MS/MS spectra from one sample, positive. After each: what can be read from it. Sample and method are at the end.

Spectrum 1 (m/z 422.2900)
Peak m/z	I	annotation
341.2107	39	C22H29O3+
251.1426	24
223.1478	23	C17H19+
209.1322	20	C16H17+
187.1115	17	C13H15O+
179.1066	16	C11H15O2+
173.0959	29	C12H13O+
157.1010	15	C12H13+
107.0857	16	C8H11+
75.0446	100	C3H7O2+
Call: Best ion formula, uncertain: C24H40NO5+. Confidence 0.84. It comes off at 605 s.

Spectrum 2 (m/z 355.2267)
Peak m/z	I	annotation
249.1635	14	C19H21+
234.1400	12	C18H18+•
213.1271	14	C15H17O+
207.1167	9	C16H15+
185.1323	9	C14H17+
171.1166	10	C13H15+
157.1011	8	C12H13+
141.0909	20	C8H13O2+
109.0650	11	C7H9O+
75.0446	100	C3H7O2+
Call: Composition C23H31O3+; not identified further. Confidence 0.97. It comes off at 589 s.

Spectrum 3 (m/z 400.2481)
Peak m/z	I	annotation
365.2109	36	C24H29O3+
239.1429	33	C17H19O+
213.1273	66	C15H17O+
205.1223	41	C13H17O2+
199.1117	43	C14H15O+
195.1169	32	C15H15+
161.0961	100	C11H13O+
157.1012	32	C12H13+
153.0910	43	C9H13O2+
127.0755	31	C7H11O2+
Call: Likely formula C24H30O4 ([M+NH4]+, ion C24H34NO4+). Confidence 0.94. It comes off at 605 s.

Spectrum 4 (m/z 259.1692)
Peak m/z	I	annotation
259.1687	25	precursor
227.1425	100	C16H19O+
212.1191	38	C15H16O+•
199.1478	34	C15H19+
185.1321	47	C14H17+
185.0961	16	C13H13O+
171.1164	16	C13H15+
170.1087	17	C13H14+•
157.1009	27	C12H13+
143.0853	16	C11H11+
Call: Composition C17H23O2+; not identified further. Confidence 1.00. It comes off at 598 s.

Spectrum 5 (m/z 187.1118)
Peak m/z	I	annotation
187.1116	100	precursor
172.0881	27	C12H12O+•
169.1011	16	C13H13+
159.1167	38	C12H15+
159.0806	8	C11H11O+
157.1012	8	C12H13+
145.1011	9
131.0856	9	C10H11+
105.0702	11	C8H9+
95.0496	20	C6H7O+
Call: Composition C13H15O+; not identified further. Confidence 0.98. It comes off at 599 s.

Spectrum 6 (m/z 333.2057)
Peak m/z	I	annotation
333.2064	100	precursor
315.1963	72	C20H27O3+
301.1805	65	C19H25O3+
165.0909	75	C10H13O2+
157.1011	86	C12H13+
149.0961	65
147.0804	74	C10H11O+
123.0806	71
119.0857	73	C9H11+
95.0496	67	C6H7O+
Call: Composition C20H29O4+; not identified further. Confidence 0.99. It comes off at 592 s.

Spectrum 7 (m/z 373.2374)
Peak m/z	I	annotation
373.2378	35	precursor
341.2107	32	C22H29O3+
241.1586	11	C17H21O+
187.1116	20	C13H15O+
173.0961	51	C12H13O+
167.1066	12	C10H15O2+
143.0855	12	C11H11+
121.1013	12
107.0858	15	C8H11+
75.0447	100	C3H7O2+
Call: Composition C23H33O4+; not identified further. Confidence 1.00. It comes off at 604 s.

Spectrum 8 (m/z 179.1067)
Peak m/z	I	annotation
179.1064	11	precursor
151.1115	42	C10H15O+
150.1037	7
147.0803	13	C10H11O+
137.0959	8	C9H13O+
119.0856	100	C9H11+
117.0701	15	C9H9+
105.0701	8	C8H9+
93.0702	6	C7H9+
91.0546	41	C7H7+
Call: Composition C11H15O2+; not identified further. Confidence 1.00. It comes off at 607 s.

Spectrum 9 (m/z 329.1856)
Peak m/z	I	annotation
329.1854	100	precursor
196.1333	4	C11H18NO2+
179.1067	15	C11H15O2+
161.0961	38	C11H13O+
137.0962	5	C9H13O+
133.1013	31
133.0762	7	C8H9N2+
119.0858	10	C9H11+
109.0651	7	C7H9O+
105.0703	4	C8H9+
Call: Best formula C19H24N2O3 as [M+H]+; not identified further. It comes off at 601 s.

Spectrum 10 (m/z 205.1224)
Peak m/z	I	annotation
205.1219	100	precursor
187.1117	24	C13H15O+
172.0882	24	C12H12O+•
163.1116	15	C11H15O+
159.1168	71	C12H15+
149.0597	22	C9H9O2+
145.1012	52
133.0648	16	C9H9O+
131.0856	11	C10H11+
121.0650	40	C8H9O+
Call: Composition C13H17O2+; not identified further. Confidence 1.00. It comes off at 598 s.

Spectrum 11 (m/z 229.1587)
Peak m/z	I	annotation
229.1584	91	precursor
211.1119	7
187.1116	18	C13H15O+
173.0960	9	C12H13O+
171.1166	8	C13H15+
159.0803	45	C11H11O+
145.0647	100	C10H9O+
133.1012	10
119.0857	57	C9H11+
117.0701	6	C9H9+
Call: Composition C16H21O+; not identified further. Confidence 0.99. It comes off at 606 s.

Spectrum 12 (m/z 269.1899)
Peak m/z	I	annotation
269.1896	100	precursor
185.1324	51	C14H17+
173.1324	53	C13H17+
171.1167	47	C13H15+
157.1011	37	C12H13+
145.1011	42
133.1012	33
131.0856	31	C10H11+
119.0857	42	C9H11+
95.0859	53	C7H11+
Call: Composition C19H25O+; not identified further. Confidence 1.00. It comes off at 604 s.

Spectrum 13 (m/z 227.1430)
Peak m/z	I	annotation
227.1427	100	precursor
212.1193	23	C15H16O+•
209.1323	21	C16H17+
199.1479	35	C15H19+
194.1089	19	C15H14+•
185.1322	14	C14H17+
171.1166	10	C13H15+
157.1010	18	C12H13+
119.0493	18	C8H7O+
105.0702	10	C8H9+
Call: Composition C16H19O+; not identified further. Confidence 1.00. It comes off at 598 s.

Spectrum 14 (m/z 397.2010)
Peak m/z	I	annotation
397.1997	34	precursor
379.1898	85	C24H27O4+
243.1011	26	C15H15O3+
240.1141	20	C16H16O2+•
201.0907	17	C13H13O2+
189.0907	21	C12H13O2+
177.0544	100	C10H9O3+
149.0960	30
135.0803	29
121.0649	25	C8H9O+
Call: Composition C24H29O5+; not identified further. Confidence 0.99. It comes off at 589 s.

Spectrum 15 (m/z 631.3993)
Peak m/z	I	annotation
173.0961	55	C12H13O+
171.1167	55	C13H15+
157.1011	52	C12H13+
149.0961	53
145.1012	62
133.1012	57
121.1013	46
119.0857	54	C9H11+
107.0858	41	C8H11+
95.0496	100	C6H7O+
Call: Likely formula C40H54O6 ([M+H]+, ion C40H55O6+). Class: Prenol lipids. Confidence 0.78. It comes off at 592 s.

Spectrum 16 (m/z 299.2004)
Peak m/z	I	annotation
299.1994	31	precursor
215.1425	21	C15H19O+
211.1114	74	C15H15O+
183.1166	62	C14H15+
157.1009	18	C12H13+
155.0853	20	C12H11+
143.0853	18	C11H11+
137.0959	20	C9H13O+
133.1010	39
131.0854	100	C10H11+
Call: Composition C20H27O2+; not identified further. Confidence 1.00. It comes off at 607 s.

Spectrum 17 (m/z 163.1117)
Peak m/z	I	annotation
163.1114	32	precursor
135.0802	55
121.0648	1
107.0853	1
107.0493	100	C7H7O+
91.0545	1
Call: Composition C11H15O+; not identified further. Confidence 1.00. It comes off at 600 s.

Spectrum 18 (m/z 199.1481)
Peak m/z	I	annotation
199.1479	100	precursor
184.1245	7	C14H16+•
171.1166	29	C13H15+
170.1089	6	C13H14+•
157.1011	52	C12H13+
156.0933	6	C12H12+•
143.0854	11	C11H11+
142.0776	6	C11H10+•
107.0858	31	C8H11+
105.0702	21	C8H9+
Call: Composition C15H19+; not identified further. Confidence 1.00. It comes off at 598 s.

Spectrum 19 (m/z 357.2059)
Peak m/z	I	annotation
357.2057	34	precursor
325.1804	30	C21H25O3+
247.1693	31	C16H23O2+
205.1221	26	C13H17O2+
203.0702	32	C12H11O3+
163.1117	24	C11H15O+
159.0804	26	C11H11O+
153.0546	34	C8H9O3+
137.0961	29	C9H13O+
75.0447	100	C3H7O2+
Call: Composition C22H29O4+; not identified further. Confidence 1.00. It comes off at 588 s.

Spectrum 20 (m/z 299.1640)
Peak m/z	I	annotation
299.1637	100	precursor
215.1065	77	C14H15O2+
211.1116	25	C15H15O+
197.0959	43	C14H13O+
189.1272	31	C13H17O+
187.1116	26	C13H15O+
183.1167	25	C14H15+
171.1167	28	C13H15+
149.0960	43
135.0804	36
Call: Composition C19H23O3+; not identified further. Confidence 1.00. It comes off at 603 s.

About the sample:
Source given for the study: Bacillariophyta
Acquired on: Q Exactive
Preparation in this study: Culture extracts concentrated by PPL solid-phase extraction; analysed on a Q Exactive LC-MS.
Extract: PPL solid-phase extraction
Project: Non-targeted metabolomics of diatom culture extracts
Keywords: Diatom, Exometabolome, Environmental Metabolomics
Repository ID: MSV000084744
